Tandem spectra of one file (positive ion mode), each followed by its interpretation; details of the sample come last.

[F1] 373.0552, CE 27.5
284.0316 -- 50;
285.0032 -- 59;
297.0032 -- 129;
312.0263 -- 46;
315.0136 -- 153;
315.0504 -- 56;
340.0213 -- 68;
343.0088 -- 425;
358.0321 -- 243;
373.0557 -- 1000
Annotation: Ion C18H13O9+, likely [M+H]+ of C18H12O9; structure open.
Ranked candidates for C18H12O9 [M+H]+: COc1c(OC)c2oc(=O)c3cc4c(c5oc(=O)c(c1OC)c2c53)OCO4 (0.13); COc1cc2c(=O)oc3c4c(c(OC)c5c(=O)oc(c1OC)c2c35)OCO4 (in silico) (0.04); other (0.83)
Fragment ions: m/z 284.0316 C15H8O6+•; m/z 315.0504 C16H11O7+; m/z 358.0321 C17H10O9+•; m/z 373.0557 C18H13O9+ precursor

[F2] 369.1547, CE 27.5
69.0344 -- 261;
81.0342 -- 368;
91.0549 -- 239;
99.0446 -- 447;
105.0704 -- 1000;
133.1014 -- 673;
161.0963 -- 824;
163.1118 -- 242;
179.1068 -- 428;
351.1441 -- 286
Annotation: Composition C18H25O8+; not identified further.
Fragment ions: m/z 69.0344 C4H5O+; m/z 81.0342 C5H5O+; m/z 91.0549 C7H7+; m/z 99.0446 C5H7O2+; m/z 105.0704 C8H9+; m/z 133.1014 C10H13+; m/z 161.0963 C11H13O+; m/z 163.1118 C11H15O+; m/z 179.1068 C11H15O2+; m/z 351.1441 C18H23O7+

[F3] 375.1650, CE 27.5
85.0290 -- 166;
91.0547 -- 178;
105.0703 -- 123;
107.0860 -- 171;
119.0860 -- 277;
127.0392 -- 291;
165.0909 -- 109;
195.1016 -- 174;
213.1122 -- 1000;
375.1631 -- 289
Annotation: Ion C17H27O9+, likely [M+H]+ of C17H26O9; structure open.
Fragment ions: m/z 85.0290 C4H5O2+; m/z 91.0547 C7H7+; m/z 105.0703 C8H9+; m/z 107.0860 C8H11+; m/z 119.0860 C9H11+; m/z 127.0392 C6H7O3+; m/z 165.0909 C10H13O2+; m/z 195.1016 C11H15O3+; m/z 213.1122 C11H17O4+; m/z 375.1631 C17H27O9+ precursor

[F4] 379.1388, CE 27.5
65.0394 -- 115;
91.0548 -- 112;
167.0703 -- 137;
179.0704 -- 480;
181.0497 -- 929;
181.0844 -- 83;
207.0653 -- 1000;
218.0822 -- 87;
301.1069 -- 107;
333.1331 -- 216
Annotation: Ion C19H23O8+, likely [M+H]+ of C19H22O8; structure open.
Ranked candidates for C19H22O8 [M+H]+: COc1cc(C(=O)C(CO)c2cc(OC)c(O)c(OC)c2)cc(OC)c1O (0.18); COc1cc(C(=O)C(CO)Oc2c(OC)cccc2OC)cc(OC)c1O (0.07); other (0.75)
Fragment ions: m/z 65.0394 C5H5+; m/z 91.0548 C7H7+; m/z 167.0703 C9H11O3+; m/z 179.0704 C10H11O3+; m/z 181.0497 C9H9O4+; m/z 207.0653 C11H11O4+; m/z 301.1069 C17H17O5+; m/z 333.1331 C18H21O6+

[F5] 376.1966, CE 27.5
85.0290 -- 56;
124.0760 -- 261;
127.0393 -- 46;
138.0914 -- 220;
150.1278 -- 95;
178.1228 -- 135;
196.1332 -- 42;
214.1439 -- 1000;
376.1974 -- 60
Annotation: Ion C17H30NO8+, likely [M+H]+ of C17H29NO8; structure open.
Fragment ions: m/z 85.0290 C4H5O2+; m/z 124.0760 C7H10NO+; m/z 127.0393 C6H7O3+; m/z 138.0914 C8H12NO+; m/z 150.1278 C10H16N+; m/z 178.1228 C11H16NO+; m/z 196.1332 C11H18NO2+; m/z 214.1439 C11H20NO3+; m/z 376.1974 C17H30NO8+ precursor

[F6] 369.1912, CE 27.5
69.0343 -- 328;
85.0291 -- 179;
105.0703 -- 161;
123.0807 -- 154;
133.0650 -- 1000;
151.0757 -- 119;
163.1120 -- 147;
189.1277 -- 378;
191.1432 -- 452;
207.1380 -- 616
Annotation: Composition C19H29O7+; not identified further.
Fragment ions: m/z 69.0343 C4H5O+; m/z 85.0291 C4H5O2+; m/z 105.0703 C8H9+; m/z 123.0807 C8H11O+; m/z 133.0650 C9H9O+; m/z 151.0757 C9H11O2+; m/z 163.1120 C11H15O+; m/z 189.1277 C13H17O+; m/z 191.1432 C13H19O+; m/z 207.1380 C13H19O2+

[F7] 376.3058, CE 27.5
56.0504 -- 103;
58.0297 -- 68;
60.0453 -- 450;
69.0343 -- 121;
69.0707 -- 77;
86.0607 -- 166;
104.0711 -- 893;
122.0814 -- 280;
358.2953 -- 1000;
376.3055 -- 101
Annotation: Ion C20H42NO5+, likely [M+H]+ of C20H41NO5; structure open.
Fragment ions: m/z 56.0504 C3H6N+; m/z 58.0297 C2H4NO+; m/z 60.0453 C2H6NO+; m/z 69.0343 C4H5O+; m/z 69.0707 C5H9+; m/z 86.0607 C4H8NO+; m/z 104.0711 C4H10NO2+; m/z 122.0814 C4H12NO3+; m/z 358.2953 C20H40NO4+; m/z 376.3055 C20H42NO5+ precursor

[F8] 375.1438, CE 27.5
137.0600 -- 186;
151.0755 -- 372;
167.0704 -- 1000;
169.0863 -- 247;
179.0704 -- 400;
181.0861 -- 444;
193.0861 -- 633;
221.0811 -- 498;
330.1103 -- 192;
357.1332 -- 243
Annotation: Ion C20H23O7+, likely [M+H]+ of C20H22O7; structure open.
Fragment ions: m/z 137.0600 C8H9O2+; m/z 151.0755 C9H11O2+; m/z 167.0704 C9H11O3+; m/z 169.0863 C9H13O3+; m/z 179.0704 C10H11O3+; m/z 181.0861 C10H13O3+; m/z 193.0861 C11H13O3+; m/z 221.0811 C12H13O4+; m/z 330.1103 C18H18O6+•; m/z 357.1332 C20H21O6+

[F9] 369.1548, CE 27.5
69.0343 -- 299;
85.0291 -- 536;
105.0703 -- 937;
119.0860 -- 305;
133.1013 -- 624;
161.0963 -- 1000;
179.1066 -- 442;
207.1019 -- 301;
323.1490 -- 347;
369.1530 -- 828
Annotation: Composition C18H25O8+; not identified further.
Fragment ions: m/z 69.0343 C4H5O+; m/z 85.0291 C4H5O2+; m/z 105.0703 C8H9+; m/z 119.0860 C9H11+; m/z 133.1013 C10H13+; m/z 161.0963 C11H13O+; m/z 179.1066 C11H15O2+; m/z 207.1019 C12H15O3+; m/z 323.1490 C17H23O6+; m/z 369.1530 C18H25O8+ precursor

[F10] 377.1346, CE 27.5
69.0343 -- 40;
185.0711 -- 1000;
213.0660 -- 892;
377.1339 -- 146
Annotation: Ion C18H21N2O7+, likely [M+H]+ of C18H20N2O7; structure open.
Fragment ions: m/z 69.0343 C4H5O+; m/z 185.0711 C11H9N2O+; m/z 213.0660 C12H9N2O2+; m/z 377.1339 C18H21N2O7+ precursor

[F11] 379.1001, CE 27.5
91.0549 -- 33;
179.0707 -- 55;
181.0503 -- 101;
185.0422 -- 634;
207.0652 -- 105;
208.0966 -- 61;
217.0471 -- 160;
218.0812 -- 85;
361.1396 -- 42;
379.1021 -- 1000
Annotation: Ion C16H20NaO9+, likely [M+Na]+ of C16H20O9; structure open.
Fragment ions: m/z 91.0549 C7H7+; m/z 179.0707 C10H11O3+; m/z 181.0503 C9H9O4+; m/z 185.0422 C6H10NaO5+; m/z 207.0652 C11H11O4+; m/z 217.0471 C10H10NaO4+; m/z 379.1021 C16H20NaO9+ precursor

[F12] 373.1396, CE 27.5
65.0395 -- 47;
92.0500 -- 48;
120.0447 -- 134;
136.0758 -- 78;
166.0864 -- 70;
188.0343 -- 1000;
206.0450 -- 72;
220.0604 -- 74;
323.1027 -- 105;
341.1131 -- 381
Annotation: Ion C19H21N2O6+, likely [M+H]+ of C19H20N2O6; structure open.
Fragment ions: m/z 65.0395 C5H5+; m/z 92.0500 C6H6N+; m/z 120.0447 C7H6NO+; m/z 136.0758 C8H10NO+; m/z 166.0864 C9H12NO2+; m/z 188.0343 C10H6NO3+; m/z 206.0450 C10H8NO4+; m/z 220.0604 C11H10NO4+; m/z 323.1027 C18H15N2O4+; m/z 341.1131 C18H17N2O5+

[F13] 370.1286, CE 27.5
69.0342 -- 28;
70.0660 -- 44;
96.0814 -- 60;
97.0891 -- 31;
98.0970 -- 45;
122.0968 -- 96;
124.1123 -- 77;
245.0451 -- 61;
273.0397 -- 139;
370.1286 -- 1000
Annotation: Best formula C20H19NO6 as [M+H]+; not identified further.
Fragment ions: m/z 69.0342 C4H5O+; m/z 70.0660 C4H8N+; m/z 96.0814 C6H10N+; m/z 98.0970 C6H12N+; m/z 122.0968 C8H12N+; m/z 124.1123 C8H14N+; m/z 245.0451 C13H9O5+; m/z 273.0397 C14H9O6+; m/z 370.1286 C20H20NO6+ precursor

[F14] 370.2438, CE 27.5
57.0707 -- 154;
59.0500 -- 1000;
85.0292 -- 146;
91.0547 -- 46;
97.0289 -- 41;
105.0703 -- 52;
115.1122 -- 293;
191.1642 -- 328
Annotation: Ion C16H36NO8+, likely [M+NH4]+ of C16H32O8; structure open. Class: Organooxygen compounds.
Ranked candidates for C16H32O8 [M+NH4]+: CCCCOCC(C)OCC(C)OC1OC(CO)C(O)C(O)C1O (in silico) (0.17); other (0.83)
Fragment ions: m/z 57.0707 C4H9+; m/z 59.0500 C3H7O+; m/z 85.0292 C4H5O2+; m/z 91.0547 C7H7+; m/z 97.0289 C5H5O2+; m/z 105.0703 C8H9+; m/z 115.1122 C7H15O+; m/z 191.1642 C10H23O3+

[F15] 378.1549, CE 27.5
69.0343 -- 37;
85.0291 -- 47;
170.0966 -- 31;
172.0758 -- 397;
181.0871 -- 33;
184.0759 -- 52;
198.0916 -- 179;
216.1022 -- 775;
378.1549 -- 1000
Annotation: Ion C19H24NO7+, likely [M+H]+ of C19H23NO7; structure open.
Ranked candidates for C19H23NO7 [M+H]+: Bruceolline K, CC1(C)c2[nH]c3ccccc3c2C(=O)C1OC1OC(CO)C(O)C(O)C1O (0.09); Cc1nc2ccccc2c2c1CC(COC1OC(CO)C(O)C(O)C1O)O2 (in silico) (0.04); other (0.87)
Fragment ions: m/z 69.0343 C4H5O+; m/z 85.0291 C4H5O2+; m/z 170.0966 C12H12N+; m/z 172.0758 C11H10NO+; m/z 181.0871 C10H13O3+; m/z 184.0759 C12H10NO+; m/z 198.0916 C13H12NO+; m/z 216.1022 C13H14NO2+; m/z 378.1549 C19H24NO7+ precursor

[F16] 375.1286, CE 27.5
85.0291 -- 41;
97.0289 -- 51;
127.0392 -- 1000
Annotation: Ion C16H23O10+, likely [M+H]+ of C16H22O10; structure open.
Fragment ions: m/z 85.0291 C4H5O2+; m/z 97.0289 C5H5O2+; m/z 127.0392 C6H7O3+

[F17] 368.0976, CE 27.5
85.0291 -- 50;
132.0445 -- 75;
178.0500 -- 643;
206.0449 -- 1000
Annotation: Composition C16H18NO9+; not identified further.
Fragment ions: m/z 85.0291 C4H5O2+; m/z 132.0445 C8H6NO+; m/z 178.0500 C9H8NO3+; m/z 206.0449 C10H8NO4+

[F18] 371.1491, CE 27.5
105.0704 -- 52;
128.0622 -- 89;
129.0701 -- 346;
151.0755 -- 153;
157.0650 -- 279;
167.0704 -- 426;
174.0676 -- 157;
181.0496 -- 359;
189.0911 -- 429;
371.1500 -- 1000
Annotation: Composition C21H23O6+; not identified further.
Fragment ions: m/z 105.0704 C8H9+; m/z 128.0622 C10H8+•; m/z 129.0701 C10H9+; m/z 151.0755 C9H11O2+; m/z 157.0650 C11H9O+; m/z 167.0704 C9H11O3+; m/z 174.0676 C11H10O2+•; m/z 181.0496 C9H9O4+; m/z 189.0911 C12H13O2+; m/z 371.1500 C21H23O6+ precursor

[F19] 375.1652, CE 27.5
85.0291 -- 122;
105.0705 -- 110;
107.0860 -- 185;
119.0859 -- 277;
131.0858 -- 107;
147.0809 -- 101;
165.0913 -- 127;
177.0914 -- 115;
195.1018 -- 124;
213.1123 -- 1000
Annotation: Ion C17H27O9+, likely [M+H]+ of C17H26O9; structure open.
Fragment ions: m/z 85.0291 C4H5O2+; m/z 105.0705 C8H9+; m/z 107.0860 C8H11+; m/z 119.0859 C9H11+; m/z 131.0858 C10H11+; m/z 147.0809 C10H11O+; m/z 165.0913 C10H13O2+; m/z 177.0914 C11H13O2+; m/z 195.1018 C11H15O3+; m/z 213.1123 C11H17O4+

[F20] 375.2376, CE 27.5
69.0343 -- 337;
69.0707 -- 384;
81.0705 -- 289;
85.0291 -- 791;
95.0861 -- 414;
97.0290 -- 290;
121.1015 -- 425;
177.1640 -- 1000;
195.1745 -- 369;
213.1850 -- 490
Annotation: Composition C19H35O7+; not identified further.
Fragment ions: m/z 69.0343 C4H5O+; m/z 69.0707 C5H9+; m/z 81.0705 C6H9+; m/z 85.0291 C4H5O2+; m/z 95.0861 C7H11+; m/z 97.0290 C5H5O2+; m/z 121.1015 C9H13+; m/z 177.1640 C13H21+; m/z 195.1745 C13H23O+; m/z 213.1850 C13H25O2+

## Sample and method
Organism listed for the study: Punica granatum
Instrument: Q Exactive
Data set: Reference metabolome of Punica granatum, several tissues, redundant spectra removed
